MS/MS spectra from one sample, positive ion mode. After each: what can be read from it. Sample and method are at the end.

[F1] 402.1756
85.0285 = 0.06 (C4H5O2+)
121.0282 = 0.10 (C7H5O2+)
131.0856 = 0.17 (C10H11+)
133.0648 = 0.06 (C9H9O+)
135.0441 = 0.03
141.0697 = 0.09 (C11H9+)
144.0568 = 0.07
145.0286 = 0.08 (C9H5O2+)
149.0232 = 1.00 (C8H5O3+)
159.0803 = 0.18 (C11H11O+)
163.0387 = 0.31 (C9H7O3+)
169.0644 = 0.05 (C12H9O+)
187.0752 = 0.16 (C12H11O2+)
205.0858 = 0.18 (C12H13O3+ loss of C6H15NO6)
Interpretation: Likely formula C18H24O9 ([M+NH4]+, ion C18H28NO9+). Estimated probability 0.98.

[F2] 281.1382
77.8766 = 0.04
147.1174 = 0.13 (C11H15+ loss of C4H6O5)
161.1322 = 0.23 (C12H17+ loss of C3H4O5)
173.1339 = 0.04
189.1275 = 0.15 (C13H17O+ loss of C2H4O4)
207.1374 = 0.18 (C13H19O2+ loss of C2H2O3)
217.1222 = 1.00 (C14H17O2+ loss of CH2O2 + H2O)
Interpretation: Likely formula C15H20O5 ([M+H]+, ion C15H21O5+). Estimated probability 0.96.

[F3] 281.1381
58.0336 = 0.08
69.0699 = 0.11 (C5H9+)
84.9596 = 0.12
91.0544 = 0.13 (C7H7+ loss of C8H14O5)
93.0696 = 0.14 (C7H9+ loss of C8H12O5)
105.0699 = 1.00 (C8H9+ loss of C7H12O5)
119.0857 = 0.31 (C9H11+ loss of C6H10O5)
133.1009 = 0.11 (C10H13+ loss of C5H8O5)
143.0862 = 0.10 (C11H11+ loss of C4H10O5)
147.0432 = 0.09 (C9H7O2+ loss of C6H14O3)
156.0930 = 0.09
161.1321 = 0.17 (C12H17+ loss of C3H4O5)
171.1159 = 0.14 (C13H15+ loss of C2H6O5)
217.1219 = 0.12 (C14H17O2+ loss of CH2O2 + H2O)
Interpretation: Likely formula C15H20O5 ([M+H]+, ion C15H21O5+). Estimated probability 0.96.
